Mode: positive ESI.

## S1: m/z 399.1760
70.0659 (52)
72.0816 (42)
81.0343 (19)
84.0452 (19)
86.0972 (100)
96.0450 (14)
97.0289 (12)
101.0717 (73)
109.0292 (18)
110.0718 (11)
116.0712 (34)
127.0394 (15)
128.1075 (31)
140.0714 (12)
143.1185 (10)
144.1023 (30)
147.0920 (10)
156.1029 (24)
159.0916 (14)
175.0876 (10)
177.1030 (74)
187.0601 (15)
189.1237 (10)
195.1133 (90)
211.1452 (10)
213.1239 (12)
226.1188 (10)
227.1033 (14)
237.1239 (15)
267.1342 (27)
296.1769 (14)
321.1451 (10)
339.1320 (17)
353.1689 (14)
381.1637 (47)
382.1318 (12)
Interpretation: Formula only (level 4): C18H26N2O8, [M+H]+. Retention 468 s.
Peaks: 70.0659 C4H8N+; 72.0816 C4H10N+; 81.0343 C5H5O+; 84.0452 C4H6NO+; 86.0972 C5H12N+; 96.0450 C5H6NO+; 97.0289 C5H5O2+; 101.0717 C4H9N2O+; 109.0292 C6H5O2+; 116.0712 C5H10NO2+; 127.0394 C6H7O3+; 128.1075 C7H14NO+; 140.0714 C7H10NO2+; 143.1185 C7H15N2O+; 144.1023 C7H14NO2+; 147.0920 C9H11N2+; 156.1029 C8H14NO2+; 159.0916 C10H11N2+; 175.0876 C10H11N2O+; 177.1030 C10H13N2O+; 187.0601 C8H11O5+; 189.1237 C8H17N2O3+; 195.1133 C10H15N2O2+; 211.1452 C11H19N2O2+ (loss of C7H8O6); 213.1239 C10H17N2O3+ (loss of C8H10O5); 227.1033 C10H15N2O4+ (loss of C8H12O4); 237.1239 C12H17N2O3+ (loss of C6H10O5); 267.1342 C13H19N2O4+ (loss of C5H8O4); 321.1451 C16H21N2O5+ (loss of C2H6O3); 339.1320 C16H21NO7+•

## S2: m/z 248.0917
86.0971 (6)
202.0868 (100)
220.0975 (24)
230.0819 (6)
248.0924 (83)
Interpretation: Composition C13H14NO4+; not identified further. Retention 467 s.
Peaks: 202.0868 C12H12NO2+ (loss of CH2O2); 220.0975 C12H14NO3+ (loss of CO); 230.0819 C13H12NO3+ (loss of H2O); 248.0924 C13H14NO4+ (precursor)

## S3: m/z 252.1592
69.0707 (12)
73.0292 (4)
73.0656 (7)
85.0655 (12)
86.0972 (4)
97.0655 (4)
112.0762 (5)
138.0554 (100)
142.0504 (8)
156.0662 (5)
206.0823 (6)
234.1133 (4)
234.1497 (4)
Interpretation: Likely formula C14H21NO3 ([M+H]+, ion C14H22NO3+). Retention 462 s.
Peaks: 69.0707 C5H9+ (loss of C9H13NO3); 73.0292 C3H5O2+ (loss of C11H17NO); 73.0656 C4H9O+ (loss of C10H13NO2); 85.0655 C5H9O+ (loss of C9H13NO2); 86.0972 C5H12N+ (loss of C9H10O3); 97.0655 C6H9O+ (loss of C8H13NO2); 112.0762 C6H10NO+ (loss of C8H12O2); 138.0554 C7H8NO2+ (loss of C7H14O); 142.0504 C6H8NO3+ (loss of C8H14); 156.0662 C7H10NO3+ (loss of C7H12); 234.1497 C14H20NO2+ (loss of H2O)

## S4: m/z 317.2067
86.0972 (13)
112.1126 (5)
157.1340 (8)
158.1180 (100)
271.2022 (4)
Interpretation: Likely formula C15H28N2O5 ([M+H]+, ion C15H29N2O5+). Likely class: Carboxylic acids and derivatives. Retention 465 s.
Peaks: 86.0972 C5H12N+; 112.1126 C7H14N+; 157.1340 C8H17N2O+ (loss of C7H12O4); 158.1180 C8H16NO2+ (loss of C7H13NO3); 271.2022 C14H27N2O3+ (loss of CH2O2)

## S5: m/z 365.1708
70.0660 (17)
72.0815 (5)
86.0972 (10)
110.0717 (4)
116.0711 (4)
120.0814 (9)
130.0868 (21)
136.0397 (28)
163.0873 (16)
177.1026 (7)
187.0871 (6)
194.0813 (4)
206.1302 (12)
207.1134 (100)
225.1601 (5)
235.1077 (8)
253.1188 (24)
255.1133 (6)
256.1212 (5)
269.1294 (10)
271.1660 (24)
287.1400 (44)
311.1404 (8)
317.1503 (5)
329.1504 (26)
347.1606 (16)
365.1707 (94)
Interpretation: Composition C18H25N2O6+; not identified further. Retention 464 s.
Peaks: 70.0660 C4H8N+; 72.0815 C4H10N+; 86.0972 C5H12N+; 116.0711 C5H10NO2+; 120.0814 C8H10N+; 130.0868 C6H12NO2+; 136.0397 C7H6NO2+; 163.0873 C9H11N2O+; 177.1026 C10H13N2O+ (loss of C8H12O5); 187.0871 C11H11N2O+ (loss of C7H14O5); 194.0813 C10H12NO3+ (loss of C8H13NO3); 206.1302 C13H18O2+•; 207.1134 C11H15N2O2+ (loss of C7H10O4); 225.1601 C12H21N2O2+ (loss of C6H4O4); 253.1188 C12H17N2O4+ (loss of C6H8O2); 255.1133 C15H15N2O2+ (loss of C3H10O4); 269.1294 C16H17N2O2+ (loss of C2H8O4); 287.1400 C16H19N2O3+ (loss of C2H6O3); 311.1404 C18H19N2O3+ (loss of 3 H2O); 317.1503 C17H21N2O4+ (loss of CH4O2); 329.1504 C18H21N2O4+ (loss of 2 H2O); 347.1606 C18H23N2O5+ (loss of H2O); 365.1707 C18H25N2O6+ (precursor)

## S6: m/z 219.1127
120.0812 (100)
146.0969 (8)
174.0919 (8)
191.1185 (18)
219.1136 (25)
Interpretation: Composition C12H15N2O2+; not identified further. Likely class: Carboxylic acids and derivatives. Retention 462 s.
Peaks: 120.0812 C8H10N+ (loss of C4H5NO2); 146.0969 C10H12N+ (loss of C2H3NO2); 174.0919 C11H12NO+ (loss of CH3NO); 191.1185 C11H15N2O+ (loss of CO); 219.1136 C12H15N2O2+ (precursor)

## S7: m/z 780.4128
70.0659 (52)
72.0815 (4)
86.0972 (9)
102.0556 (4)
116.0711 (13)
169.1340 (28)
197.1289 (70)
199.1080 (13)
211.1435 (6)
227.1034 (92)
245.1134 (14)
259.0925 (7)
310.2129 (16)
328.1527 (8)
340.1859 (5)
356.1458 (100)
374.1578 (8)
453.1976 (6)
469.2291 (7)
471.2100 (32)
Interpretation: Likely formula C36H57N7O12 ([M+H]+, ion C36H58N7O12+). Likely class: Polypeptides. Retention 462 s.
Peaks: 70.0659 C4H8N+; 72.0815 C4H10N+; 86.0972 C5H12N+; 102.0556 C4H8NO2+; 116.0711 C5H10NO2+; 169.1340 C9H17N2O+; 197.1289 C10H17N2O2+; 199.1080 C9H15N2O3+; 227.1034 C10H15N2O4+; 245.1134 C10H17N2O5+; 310.2129 C16H28N3O3+; 453.1976 C19H33O12+; 469.2291 C20H37O12+; 471.2100 C20H31N4O9+

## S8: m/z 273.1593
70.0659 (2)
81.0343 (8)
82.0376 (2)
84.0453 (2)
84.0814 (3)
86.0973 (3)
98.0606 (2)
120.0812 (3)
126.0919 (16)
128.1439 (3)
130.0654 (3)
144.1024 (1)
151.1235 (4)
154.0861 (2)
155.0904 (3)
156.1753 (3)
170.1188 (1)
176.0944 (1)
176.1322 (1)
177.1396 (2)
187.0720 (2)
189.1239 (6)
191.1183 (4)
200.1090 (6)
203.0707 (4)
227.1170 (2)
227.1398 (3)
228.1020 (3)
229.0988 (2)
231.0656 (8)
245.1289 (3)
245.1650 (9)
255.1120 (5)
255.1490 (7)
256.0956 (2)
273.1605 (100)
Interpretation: Composition C16H21N2O2+; not identified further. Another ion of the same compound would help confirm this. Retention 465 s.
Peaks: 70.0659 C4H8N+; 81.0343 C5H5O+ (loss of C11H16N2O); 84.0453 C4H6NO+ (loss of C12H15NO); 84.0814 C5H10N+ (loss of C11H11NO2); 86.0973 C5H12N+ (loss of C11H9NO2); 98.0606 C5H8NO+ (loss of C11H13NO); 120.0812 C8H10N+ (loss of C8H11NO2); 126.0919 C7H12NO+ (loss of C9H9NO); 130.0654 C9H8N+ (loss of C7H13NO2); 144.1024 C7H14NO2+ (loss of C9H7N); 151.1235 C9H15N2+ (loss of C7H6O2); 154.0861 C8H12NO2+ (loss of C8H9N); 170.1188 C9H16NO2+ (loss of C7H5N); 177.1396 C11H17N2+ (loss of C5H4O2); 191.1183 C11H15N2O+ (loss of C5H6O); 228.1020 C14H14NO2+ (loss of C2H7N); 229.0988 C13H13N2O2+ (loss of C3H8); 245.1289 C14H17N2O2+ (loss of C2H4); 245.1650 C15H21N2O+ (loss of CO); 273.1605 C16H21N2O2+ (precursor)

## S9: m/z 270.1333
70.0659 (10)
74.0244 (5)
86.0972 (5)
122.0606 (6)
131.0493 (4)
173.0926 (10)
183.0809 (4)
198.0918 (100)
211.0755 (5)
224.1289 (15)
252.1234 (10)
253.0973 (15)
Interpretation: Likely formula C13H19NO5 ([M+H]+, ion C13H20NO5+). Retention 465 s.
Peaks: 70.0659 C4H8N+; 74.0244 C2H4NO2+ (loss of C11H16O3); 86.0972 C5H12N+ (loss of C8H8O5); 122.0606 C7H8NO+ (loss of C6H12O4); 131.0493 C9H7O+ (loss of C4H13NO4); 198.0918 C13H12NO+ (loss of H8O4); 224.1289 C12H18NO3+ (loss of CH2O2); 252.1234 C13H18NO4+ (loss of H2O)

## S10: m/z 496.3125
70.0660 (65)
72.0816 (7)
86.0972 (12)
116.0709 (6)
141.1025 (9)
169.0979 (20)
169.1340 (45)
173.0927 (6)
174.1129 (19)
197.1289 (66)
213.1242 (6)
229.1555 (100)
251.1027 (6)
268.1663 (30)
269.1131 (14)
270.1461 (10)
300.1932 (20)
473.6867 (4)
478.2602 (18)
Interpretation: Likely formula C24H41N5O6 ([M+H]+, ion C24H42N5O6+). Likely class: Polypeptides. Retention 463 s.
Peaks: 70.0660 C4H8N+; 72.0816 C4H10N+; 86.0972 C5H12N+; 116.0709 C5H10NO2+; 141.1025 C7H13N2O+; 169.0979 C8H13N2O2+; 169.1340 C9H17N2O+; 173.0927 C7H13N2O3+; 174.1129 C8H16NO3+; 197.1289 C10H17N2O2+; 213.1242 C10H17N2O3+; 229.1555 C11H21N2O3+; 268.1663 C13H22N3O3+; 269.1131 C10H15N5O4+•; 270.1461 C12H20N3O4+; 300.1932 C14H26N3O4+ (loss of C10H16N2O2)

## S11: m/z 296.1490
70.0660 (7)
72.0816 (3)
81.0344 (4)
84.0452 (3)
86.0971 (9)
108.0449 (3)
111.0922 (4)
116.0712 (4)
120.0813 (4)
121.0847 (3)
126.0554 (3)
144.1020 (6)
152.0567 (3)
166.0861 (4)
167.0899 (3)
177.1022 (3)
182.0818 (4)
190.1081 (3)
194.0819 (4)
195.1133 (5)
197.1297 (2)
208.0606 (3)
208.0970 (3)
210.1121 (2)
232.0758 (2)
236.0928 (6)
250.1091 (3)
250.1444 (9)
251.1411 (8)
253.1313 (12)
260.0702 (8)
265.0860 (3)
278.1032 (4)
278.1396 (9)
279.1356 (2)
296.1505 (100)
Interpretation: Likely formula C15H21NO5 ([M+H]+, ion C15H22NO5+). Retention 467 s.
Possible structures for C15H21NO5 [M+H]+ (probability): 7% CCC(C)C(NC(Cc1ccc(O)cc1)C(=O)O)C(=O)O; 3% O=C(CCCCCO)NC(Cc1ccc(O)cc1)C(=O)O (in silico); 90% not listed
Peaks: 70.0660 C4H8N+; 72.0816 C4H10N+; 81.0344 C5H5O+; 84.0452 C4H6NO+; 86.0971 C5H12N+; 108.0449 C6H6NO+ (loss of C9H16O4); 116.0712 C5H10NO2+ (loss of C10H12O3); 120.0813 C8H10N+ (loss of C7H12O5); 126.0554 C6H8NO2+ (loss of C9H14O3); 144.1020 C7H14NO2+ (loss of C8H8O3); 152.0567 C4H10NO5+ (loss of C11H12); 166.0861 C9H12NO2+ (loss of C6H10O3); 182.0818 C9H12NO3+ (loss of C6H10O2); 190.1081 C8H16NO4+ (loss of C7H6O); 194.0819 C10H12NO3+ (loss of C5H10O2); 208.0606 C10H10NO4+ (loss of C5H12O); 208.0970 C11H14NO3+ (loss of C4H8O2); 236.0928 C12H14NO4+ (loss of C3H8O); 250.1091 C13H16NO4+ (loss of C2H6O); 250.1444 C14H20NO3+ (loss of CH2O2); 253.1313 C13H19NO4+•; 278.1396 C15H20NO4+ (loss of H2O); 296.1505 C15H22NO5+ (precursor)

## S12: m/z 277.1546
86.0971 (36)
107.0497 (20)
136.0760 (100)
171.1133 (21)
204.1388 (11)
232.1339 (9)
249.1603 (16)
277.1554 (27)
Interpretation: Neutral formula C15H20N2O3 ([M+H]+); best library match Cyclo(Tyr-Leu), SMILES CC(C)CC1NC(=O)C(Cc2ccc(O)cc2)NC1=O. A positional isomer or stereoisomer could give the same spectrum. (Organic acids and derivatives / Carboxylic acids and derivatives). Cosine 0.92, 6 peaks. Retention 466 s.
Peaks: 86.0971 C5H12N+ (loss of C10H9NO3); 107.0497 C7H7O+ (loss of C8H14N2O2); 136.0760 C8H10NO+ (loss of C7H11NO2); 171.1133 C8H15N2O2+ (loss of C7H6O); 232.1339 C14H18NO2+ (loss of CH3NO); 249.1603 C14H21N2O2+ (loss of CO); 277.1554 C15H21N2O3+ (precursor)

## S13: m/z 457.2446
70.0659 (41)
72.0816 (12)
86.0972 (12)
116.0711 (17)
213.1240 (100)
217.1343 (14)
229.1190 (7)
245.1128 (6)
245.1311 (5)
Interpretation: Likely formula C24H32N4O5 ([M+H]+, ion C24H33N4O5+). Likely class: Polypeptides. Retention 466 s.
Possible structures for C24H32N4O5 [M+H]+ (probability): 11% O=C(NC(Cc1ccccc1)C(=O)N1CCCC1C(=O)N1CCCC1C(=O)O)C1CCCN1 (in silico); 6% NC(Cc1ccccc1)C(=O)N1CCCC1C(=O)N1CCCC1C(=O)N1CCCC1C(=O)O (in silico); 83% not listed
Peaks: 70.0659 C4H8N+; 72.0816 C4H10N+; 86.0972 C5H12N+; 116.0711 C5H10NO2+; 213.1240 C10H17N2O3+; 217.1343 C13H17N2O+; 229.1190 C10H17N2O4+

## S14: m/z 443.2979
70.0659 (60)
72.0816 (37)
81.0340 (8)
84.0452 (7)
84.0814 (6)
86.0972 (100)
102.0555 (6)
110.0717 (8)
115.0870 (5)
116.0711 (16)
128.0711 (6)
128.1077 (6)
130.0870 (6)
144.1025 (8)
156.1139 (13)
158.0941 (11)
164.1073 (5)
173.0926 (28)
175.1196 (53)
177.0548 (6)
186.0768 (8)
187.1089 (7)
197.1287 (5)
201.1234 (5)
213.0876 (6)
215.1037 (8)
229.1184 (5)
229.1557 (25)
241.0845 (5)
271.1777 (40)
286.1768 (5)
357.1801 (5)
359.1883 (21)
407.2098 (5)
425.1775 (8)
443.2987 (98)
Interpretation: Likely formula C20H38N6O5 ([M+H]+, ion C20H39N6O5+). Retention 467 s.
Peaks: 70.0659 C4H8N+; 72.0816 C4H10N+; 81.0340 C5H5O+; 84.0452 C4H6NO+; 84.0814 C5H10N+; 86.0972 C5H12N+; 102.0555 C4H8NO2+; 110.0717 C5H8N3+; 115.0870 C5H11N2O+; 116.0711 C5H10NO2+; 128.0711 C6H10NO2+; 128.1077 C7H14NO+; 130.0870 C6H12NO2+; 144.1025 C7H14NO2+; 156.1139 C7H14N3O+; 164.1073 C10H14NO+; 173.0926 C7H13N2O3+; 175.1196 C6H15N4O2+; 177.0548 C10H9O3+; 186.0768 C8H12NO4+; 187.1089 C8H15N2O3+; 197.1287 C10H17N2O2+; 201.1234 C9H17N2O3+; 213.0876 C9H13N2O4+; 215.1037 C9H15N2O4+; 229.1184 C10H17N2O4+; 229.1557 C11H21N2O3+; 271.1777 C12H23N4O3+ (loss of C8H16N2O2); 286.1768 C13H24N3O4+ (loss of C7H15N3O); 443.2987 C20H39N6O5+ (precursor)

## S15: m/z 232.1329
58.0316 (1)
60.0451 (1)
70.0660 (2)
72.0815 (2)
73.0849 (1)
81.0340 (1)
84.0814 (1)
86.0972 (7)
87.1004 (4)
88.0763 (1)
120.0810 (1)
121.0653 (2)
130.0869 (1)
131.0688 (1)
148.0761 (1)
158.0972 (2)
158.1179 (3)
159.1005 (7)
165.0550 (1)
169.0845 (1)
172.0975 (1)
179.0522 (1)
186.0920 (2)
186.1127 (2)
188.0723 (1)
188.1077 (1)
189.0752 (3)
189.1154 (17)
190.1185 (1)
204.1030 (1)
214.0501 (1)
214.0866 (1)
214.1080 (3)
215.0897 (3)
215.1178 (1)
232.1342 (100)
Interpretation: Composition C14H18NO2+; not identified further. Retention 462 s.
Peaks: 60.0451 C2H6NO+ (loss of C12H12O); 70.0660 C4H8N+ (loss of C10H10O2); 72.0815 C4H10N+ (loss of C10H8O2); 81.0340 C5H5O+ (loss of C9H13NO); 84.0814 C5H10N+ (loss of C9H8O2); 86.0972 C5H12N+ (loss of C9H6O2); 88.0763 C4H10NO+ (loss of C10H8O); 120.0810 C8H10N+ (loss of C6H8O2); 121.0653 C8H9O+ (loss of C6H9NO); 130.0869 C6H12NO2+ (loss of C8H6); 148.0761 C9H10NO+ (loss of C5H8O); 158.0972 C11H12N+ (loss of C3H6O2); 186.0920 C12H12NO+ (loss of C2H6O); 188.0723 C11H10NO2+ (loss of C3H8); 188.1077 C12H14NO+ (loss of C2H4O); 189.1154 C12H15NO+•; 204.1030 C12H14NO2+ (loss of C2H4); 232.1342 C14H18NO2+ (precursor)

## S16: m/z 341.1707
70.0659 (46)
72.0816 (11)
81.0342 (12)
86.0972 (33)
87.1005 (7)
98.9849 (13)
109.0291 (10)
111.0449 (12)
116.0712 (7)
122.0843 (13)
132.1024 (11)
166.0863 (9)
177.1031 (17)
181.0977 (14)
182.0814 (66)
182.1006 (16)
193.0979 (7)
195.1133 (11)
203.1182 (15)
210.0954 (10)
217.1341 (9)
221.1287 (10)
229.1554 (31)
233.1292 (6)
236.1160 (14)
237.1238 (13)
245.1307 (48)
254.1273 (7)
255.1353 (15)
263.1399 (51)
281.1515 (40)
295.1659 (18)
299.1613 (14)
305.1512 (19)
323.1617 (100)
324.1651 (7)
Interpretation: Composition C16H25N2O6+; not identified further. Retention 462 s.
Peaks: 70.0659 C4H8N+; 72.0816 C4H10N+; 81.0342 C5H5O+; 86.0972 C5H12N+; 109.0291 C6H5O2+; 111.0449 C6H7O2+; 116.0712 C5H10NO2+; 122.0843 C7H10N2+•; 132.1024 C6H14NO2+; 166.0863 C9H12NO2+ (loss of C7H13NO4); 177.1031 C10H13N2O+ (loss of C6H12O5); 181.0977 C9H13N2O2+ (loss of C7H12O4); 182.0814 C9H12NO3+ (loss of C7H13NO3); 193.0979 C10H13N2O2+ (loss of C6H12O4); 195.1133 C10H15N2O2+ (loss of C6H10O4); 203.1182 C12H15N2O+ (loss of C4H10O5); 217.1341 C13H17N2O+ (loss of C3H8O5); 221.1287 C12H17N2O2+ (loss of C4H8O4); 229.1554 C11H21N2O3+ (loss of C5H4O3); 233.1292 C13H17N2O2+ (loss of C3H8O4); 236.1160 C12H16N2O3+•; 237.1238 C12H17N2O3+ (loss of C4H8O3); 255.1353 C12H19N2O4+ (loss of C4H6O2); 263.1399 C14H19N2O3+ (loss of C2H6O3); 281.1515 C14H21N2O4+ (loss of C2H4O2); 295.1659 C15H23N2O4+ (loss of CH2O2); 299.1613 C14H23N2O5+ (loss of C2H2O); 305.1512 C16H21N2O4+ (loss of 2 H2O); 323.1617 C16H23N2O5+ (loss of H2O)

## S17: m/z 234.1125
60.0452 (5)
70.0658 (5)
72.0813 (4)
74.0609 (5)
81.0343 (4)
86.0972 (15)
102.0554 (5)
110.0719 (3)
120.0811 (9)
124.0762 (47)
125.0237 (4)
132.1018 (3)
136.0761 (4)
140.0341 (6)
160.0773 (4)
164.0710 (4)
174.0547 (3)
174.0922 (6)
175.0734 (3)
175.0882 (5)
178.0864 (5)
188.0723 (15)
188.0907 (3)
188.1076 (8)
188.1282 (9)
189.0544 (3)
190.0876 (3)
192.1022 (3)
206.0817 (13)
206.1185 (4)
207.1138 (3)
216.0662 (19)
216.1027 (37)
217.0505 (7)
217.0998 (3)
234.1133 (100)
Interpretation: Composition C13H16NO3+; not identified further. Retention 467 s.
Peaks: 60.0452 C2H6NO+ (loss of C11H10O2); 70.0658 C4H8N+ (loss of C9H8O3); 72.0813 C4H10N+ (loss of C9H6O3); 74.0609 C3H8NO+ (loss of C10H8O2); 81.0343 C5H5O+ (loss of C8H11NO2); 86.0972 C5H12N+ (loss of C8H4O3); 102.0554 C4H8NO2+ (loss of C9H8O); 120.0811 C8H10N+ (loss of C5H6O3); 124.0762 C7H10NO+ (loss of C6H6O2); 125.0237 C6H5O3+ (loss of C7H11N); 136.0761 C8H10NO+ (loss of C5H6O2); 140.0341 C6H6NO3+ (loss of C7H10); 160.0773 C10H10NO+ (loss of C3H6O2); 164.0710 C9H10NO2+ (loss of C4H6O); 174.0922 C11H12NO+ (loss of C2H4O2); 178.0864 C10H12NO2+ (loss of C3H4O); 188.0723 C11H10NO2+ (loss of C2H6O); 188.1076 C12H14NO+ (loss of CH2O2); 190.0876 C11H12NO2+ (loss of C2H4O); 192.1022 C11H14NO2+ (loss of C2H2O); 206.0817 C11H12NO3+ (loss of C2H4); 206.1185 C12H16NO2+ (loss of CO); 216.1027 C13H14NO2+ (loss of H2O); 234.1133 C13H16NO3+ (precursor)

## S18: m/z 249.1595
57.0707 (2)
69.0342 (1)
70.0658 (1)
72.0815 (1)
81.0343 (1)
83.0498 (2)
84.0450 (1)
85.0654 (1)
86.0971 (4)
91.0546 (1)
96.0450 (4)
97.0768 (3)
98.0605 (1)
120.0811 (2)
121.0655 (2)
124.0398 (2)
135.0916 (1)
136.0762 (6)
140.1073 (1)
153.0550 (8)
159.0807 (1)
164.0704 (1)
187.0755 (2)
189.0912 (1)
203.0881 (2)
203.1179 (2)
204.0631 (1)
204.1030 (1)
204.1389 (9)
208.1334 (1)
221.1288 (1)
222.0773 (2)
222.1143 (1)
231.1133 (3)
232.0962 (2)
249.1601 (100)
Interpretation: Composition C14H21N2O2+; not identified further. Another ion of the same compound would help confirm this. Retention 462 s.
Peaks: 57.0707 C4H9+ (loss of C10H12N2O2); 69.0342 C4H5O+ (loss of C10H16N2O); 70.0658 C4H8N+ (loss of C10H13NO2); 72.0815 C4H10N+ (loss of C10H11NO2); 81.0343 C5H5O+ (loss of C9H16N2O); 83.0498 C5H7O+ (loss of C9H14N2O); 84.0450 C4H6NO+ (loss of C10H15NO); 85.0654 C5H9O+ (loss of C9H12N2O); 86.0971 C5H12N+ (loss of C9H9NO2); 91.0546 C7H7+ (loss of C7H14N2O2); 96.0450 C5H6NO+ (loss of C9H15NO); 97.0768 C5H9N2+ (loss of C9H12O2); 98.0605 C5H8NO+ (loss of C9H13NO); 120.0811 C8H10N+ (loss of C6H11NO2); 121.0655 C8H9O+ (loss of C6H12N2O); 124.0398 C6H6NO2+ (loss of C8H15N); 135.0916 C8H11N2+ (loss of C6H10O2); 136.0762 C8H10NO+ (loss of C6H11NO); 140.1073 C8H14NO+ (loss of C6H7NO); 159.0807 C11H11O+ (loss of C3H10N2O); 164.0704 C9H10NO2+ (loss of C5H11N); 189.0912 C12H13O2+ (loss of C2H8N2); 203.1179 C12H15N2O+ (loss of C2H6O); 204.1030 C12H14NO2+ (loss of C2H7N); 204.1389 C13H18NO+ (loss of CH3NO); 208.1334 C12H18NO2+ (loss of C2H3N); 221.1288 C12H17N2O2+ (loss of C2H4); 249.1601 C14H21N2O2+ (precursor)

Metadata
Source given for the study: cereal vinegar sediment (food)
Instrument: Q Exactive HF-X
Study design: Untargeted LC-MS/MS profiling of the metabolite composition of cereal vinegar sediment, a precipitate from traditional grain vinegar. Runs are replicate extracts of the same sediment in positive mode; the hepatoprotective mouse study is not part of these runs.
Preparation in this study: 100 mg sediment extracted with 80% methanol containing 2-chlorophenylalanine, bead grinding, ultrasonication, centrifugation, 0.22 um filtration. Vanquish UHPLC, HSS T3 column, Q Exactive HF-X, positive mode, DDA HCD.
Sample: method: positive mode, HSS T3, Q Exactive HF-X; extract: 80% methanol; material: cereal vinegar sediment
Project: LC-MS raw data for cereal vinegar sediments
